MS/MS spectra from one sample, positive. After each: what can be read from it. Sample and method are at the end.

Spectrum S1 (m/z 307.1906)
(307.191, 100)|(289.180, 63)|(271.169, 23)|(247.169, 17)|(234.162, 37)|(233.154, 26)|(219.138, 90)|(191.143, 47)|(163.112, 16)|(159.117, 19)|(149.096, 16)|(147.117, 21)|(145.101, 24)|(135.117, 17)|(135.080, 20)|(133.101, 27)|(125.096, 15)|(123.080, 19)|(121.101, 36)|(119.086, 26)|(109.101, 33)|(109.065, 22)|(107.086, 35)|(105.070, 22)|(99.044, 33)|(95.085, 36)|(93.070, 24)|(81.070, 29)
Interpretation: Assigned ions: 289.180 C18H25O3+, 219.138 C14H19O2+, 191.143 C13H19O+. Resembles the [M+H]+ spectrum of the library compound (CC(C(=O)O)=C1CCC2(C)CCC(=O)C(C)C2C1=O, m/z 265.1434); the precursor differs by +C3H6. Formula C18H26O4, [M+H]+. The scaffold is a hypothesis. Eluted at 9.5 min.

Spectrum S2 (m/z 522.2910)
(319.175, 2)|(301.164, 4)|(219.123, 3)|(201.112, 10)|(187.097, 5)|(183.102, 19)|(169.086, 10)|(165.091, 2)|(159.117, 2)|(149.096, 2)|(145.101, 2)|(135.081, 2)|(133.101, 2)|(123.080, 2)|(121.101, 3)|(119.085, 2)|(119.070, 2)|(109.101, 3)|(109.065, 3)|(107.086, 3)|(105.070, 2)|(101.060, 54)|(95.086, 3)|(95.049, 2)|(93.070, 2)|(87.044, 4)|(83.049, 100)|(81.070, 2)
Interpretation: Peaks explained: 201.112 C10H17O4+, 187.097 C9H15O4+, 183.102 C10H15O3+, 169.086 C9H13O3+, 101.060 C5H9O2+, 83.049 C5H7O+. Ion C24H44NO11+, likely [M+NH4]+ of C24H40O11; structure open. Estimated probability 0.83. Eluted at 9.4 min.

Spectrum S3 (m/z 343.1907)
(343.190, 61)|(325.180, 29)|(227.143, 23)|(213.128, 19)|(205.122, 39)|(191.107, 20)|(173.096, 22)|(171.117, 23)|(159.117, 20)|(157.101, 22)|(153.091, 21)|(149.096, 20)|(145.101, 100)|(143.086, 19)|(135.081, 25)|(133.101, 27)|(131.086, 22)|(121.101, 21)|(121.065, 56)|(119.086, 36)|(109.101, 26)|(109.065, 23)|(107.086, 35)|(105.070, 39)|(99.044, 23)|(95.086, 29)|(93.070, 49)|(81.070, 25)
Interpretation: Fragment formulas: 145.101 C11H13+, 121.065 C8H9O+. The ion is C21H27O4+. Estimated probability 1.00. Eluted at 9.0 min.

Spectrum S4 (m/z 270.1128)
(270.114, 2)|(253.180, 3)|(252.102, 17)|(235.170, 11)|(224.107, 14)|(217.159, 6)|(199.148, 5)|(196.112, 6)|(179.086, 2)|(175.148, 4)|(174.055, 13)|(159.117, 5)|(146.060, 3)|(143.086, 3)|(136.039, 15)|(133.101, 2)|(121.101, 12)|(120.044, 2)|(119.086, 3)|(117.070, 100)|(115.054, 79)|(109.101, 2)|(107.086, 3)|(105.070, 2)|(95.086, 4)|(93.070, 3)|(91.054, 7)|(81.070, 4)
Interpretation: Assigned ions: 117.070 C9H9+, 115.054 C9H7+. Ion C16H16NO3+, likely [M+H]+ of C16H15NO3; structure open. Estimated probability 0.91. Eluted at 9.2 min.
Ranked candidates for C16H15NO3 [M+H]+: 0.07 [(E)-3-phenylprop-2-enyl] 5-amino-2-hydroxybenzoate, Nc1ccc(O)c(C(=O)OCC=Cc2ccccc2)c1; 0.04 Nc1ccc(OCC2Cc3ccccc32)c(C(=O)O)c1; 0.89 none of these

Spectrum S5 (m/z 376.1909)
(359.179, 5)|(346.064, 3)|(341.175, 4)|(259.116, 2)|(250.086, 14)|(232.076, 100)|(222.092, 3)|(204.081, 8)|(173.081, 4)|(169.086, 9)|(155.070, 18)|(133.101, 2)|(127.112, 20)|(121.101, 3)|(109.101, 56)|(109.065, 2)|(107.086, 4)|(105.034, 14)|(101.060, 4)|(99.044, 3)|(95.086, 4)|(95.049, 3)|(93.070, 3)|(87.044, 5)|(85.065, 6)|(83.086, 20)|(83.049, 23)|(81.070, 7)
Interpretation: Peaks explained: 232.076 C16H10NO+, 109.101 C8H13+, 83.086 C6H11+, 83.049 C5H7O+. Ion C24H26NO3+, likely [M+H]+ of C24H25NO3; structure open. Likely class: Benzene and substituted derivatives. Estimated probability 0.95. Eluted at 9.1 min.

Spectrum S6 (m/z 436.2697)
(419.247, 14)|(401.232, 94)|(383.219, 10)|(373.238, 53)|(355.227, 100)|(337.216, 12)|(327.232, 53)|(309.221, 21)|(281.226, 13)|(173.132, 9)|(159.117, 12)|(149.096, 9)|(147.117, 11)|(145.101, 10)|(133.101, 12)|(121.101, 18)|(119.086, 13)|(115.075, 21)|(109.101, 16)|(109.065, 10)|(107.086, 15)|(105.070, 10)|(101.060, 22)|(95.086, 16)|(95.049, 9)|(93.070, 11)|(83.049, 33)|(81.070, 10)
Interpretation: Fragments: 401.232 C24H33O5+, 373.238 C23H33O4+, 355.227 C23H31O3+. Ion C24H38NO6+, likely [M+NH4]+ of C24H34O6; structure open. Estimated probability 0.96. Eluted at 9.5 min.
Ranked candidates for C24H34O6 [M+NH4]+: 0.36 CC(C)C1=CC23CCC4C(C)(C(=O)O)CCCC4(C)C2CC1C(C(=O)O)C3C(=O)O; 0.06 CC(C)C1=CC23CCC4C(C)(C(=O)O)CCCC4(C)C2CC1C(OC=O)C3C(=O)O; 0.04 CC(C)C12C=C3C(CC4C(C)(C(=O)O)CCCC4(C)C3CC1)C(C(=O)O)C2C(=O)O; 0.54 none of these

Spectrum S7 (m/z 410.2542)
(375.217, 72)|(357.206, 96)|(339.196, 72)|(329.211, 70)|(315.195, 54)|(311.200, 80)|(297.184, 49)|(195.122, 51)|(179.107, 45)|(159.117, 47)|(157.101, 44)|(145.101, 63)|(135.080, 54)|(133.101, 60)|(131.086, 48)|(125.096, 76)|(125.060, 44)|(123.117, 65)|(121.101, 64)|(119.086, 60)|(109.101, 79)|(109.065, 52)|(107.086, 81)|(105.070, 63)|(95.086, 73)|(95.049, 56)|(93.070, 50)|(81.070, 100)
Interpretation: Assigned ions: 357.206 C22H29O4+, 311.200 C21H27O2+, 107.086 C8H11+, 81.070 C6H9+. The ion is C22H36NO6+. Estimated probability 1.00. Eluted at 9.5 min.

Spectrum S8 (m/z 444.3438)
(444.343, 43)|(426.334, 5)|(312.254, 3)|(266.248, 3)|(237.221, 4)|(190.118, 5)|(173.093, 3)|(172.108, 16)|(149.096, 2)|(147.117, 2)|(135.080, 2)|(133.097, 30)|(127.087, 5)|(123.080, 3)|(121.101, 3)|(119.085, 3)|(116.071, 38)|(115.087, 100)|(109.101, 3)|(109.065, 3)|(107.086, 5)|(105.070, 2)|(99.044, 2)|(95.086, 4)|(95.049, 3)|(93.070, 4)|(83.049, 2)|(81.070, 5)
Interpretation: Fragments: 426.334 C23H44N3O4+, 190.118 C7H16N3O3+, 172.108 C7H14N3O2+, 133.097 C5H13N2O2+, 116.071 C5H10NO2+, 115.087 C5H11N2O+. Ion C23H46N3O5+, likely [M+H]+ of C23H45N3O5; structure open. Likely class: Carboxylic acids and derivatives. Estimated probability 0.99. Eluted at 9.4 min.
Ranked candidates for C23H45N3O5 [M+H]+: 0.21 CCCCCCCCCCCCCC(O)CC(=O)NCC(=O)NC(CCCN)C(=O)O (in silico); 0.79 none of these

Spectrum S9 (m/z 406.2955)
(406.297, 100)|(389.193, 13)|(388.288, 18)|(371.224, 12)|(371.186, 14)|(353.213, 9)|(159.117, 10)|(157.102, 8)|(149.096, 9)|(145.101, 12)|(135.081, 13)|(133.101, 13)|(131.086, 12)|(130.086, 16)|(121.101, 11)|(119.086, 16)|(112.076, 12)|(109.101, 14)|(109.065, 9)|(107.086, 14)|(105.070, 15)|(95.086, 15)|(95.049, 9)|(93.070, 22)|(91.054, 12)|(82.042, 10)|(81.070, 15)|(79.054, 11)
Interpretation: Assigned ions: 119.086 C9H11+, 95.086 C7H11+, 93.070 C7H9+, 81.070 C6H9+. The ion is C24H40NO4+. Estimated probability 0.97. Eluted at 9.1 min.

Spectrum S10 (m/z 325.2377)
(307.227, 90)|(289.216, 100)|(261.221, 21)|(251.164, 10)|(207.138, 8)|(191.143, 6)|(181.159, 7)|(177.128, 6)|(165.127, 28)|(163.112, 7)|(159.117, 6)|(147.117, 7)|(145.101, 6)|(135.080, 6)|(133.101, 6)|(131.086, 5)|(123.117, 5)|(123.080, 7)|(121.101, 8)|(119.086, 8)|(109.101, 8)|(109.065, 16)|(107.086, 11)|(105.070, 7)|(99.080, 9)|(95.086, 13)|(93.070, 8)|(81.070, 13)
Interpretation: Peaks explained: 307.227 C19H31O3+, 289.216 C19H29O2+, 261.221 C18H29O+, 165.127 C11H17O+, 109.065 C7H9O+, 81.070 C6H9+. Ion C19H33O4+, likely [M+H]+ of C19H32O4; structure open. Estimated probability 0.94. Eluted at 8.9 min.

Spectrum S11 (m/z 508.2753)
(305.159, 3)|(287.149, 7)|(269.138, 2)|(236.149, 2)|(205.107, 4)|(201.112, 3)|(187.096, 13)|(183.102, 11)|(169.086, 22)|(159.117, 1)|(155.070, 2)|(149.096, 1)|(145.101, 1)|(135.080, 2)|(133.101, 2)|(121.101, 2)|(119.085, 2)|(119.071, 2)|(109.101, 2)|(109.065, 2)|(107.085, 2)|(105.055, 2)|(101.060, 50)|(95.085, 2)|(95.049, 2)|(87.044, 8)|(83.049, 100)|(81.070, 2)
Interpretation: Fragment formulas: 101.060 C5H9O2+, 83.049 C5H7O+. Ion C23H42NO11+, likely [M+NH4]+ of C23H38O11; structure open. Likely class: Carboxylic acids and derivatives. Estimated probability 0.98. Eluted at 9.0 min.

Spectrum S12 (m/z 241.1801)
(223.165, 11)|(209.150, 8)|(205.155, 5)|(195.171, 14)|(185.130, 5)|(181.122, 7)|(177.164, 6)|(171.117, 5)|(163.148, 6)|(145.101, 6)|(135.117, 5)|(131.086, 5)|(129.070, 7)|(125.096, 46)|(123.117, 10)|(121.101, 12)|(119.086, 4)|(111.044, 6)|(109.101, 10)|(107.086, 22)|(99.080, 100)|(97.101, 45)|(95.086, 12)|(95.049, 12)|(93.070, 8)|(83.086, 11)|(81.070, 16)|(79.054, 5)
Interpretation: The ion is C14H25O3+. Estimated probability 0.99. Eluted at 9.5 min.

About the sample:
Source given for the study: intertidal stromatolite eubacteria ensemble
Acquired on: Q Exactive
Preparation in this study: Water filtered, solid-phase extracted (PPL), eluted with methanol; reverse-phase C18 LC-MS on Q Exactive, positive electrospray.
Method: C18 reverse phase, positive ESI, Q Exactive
Setting: stromatolite barrage pool
Site: S10
Material: pool water (dissolved organic matter)
Data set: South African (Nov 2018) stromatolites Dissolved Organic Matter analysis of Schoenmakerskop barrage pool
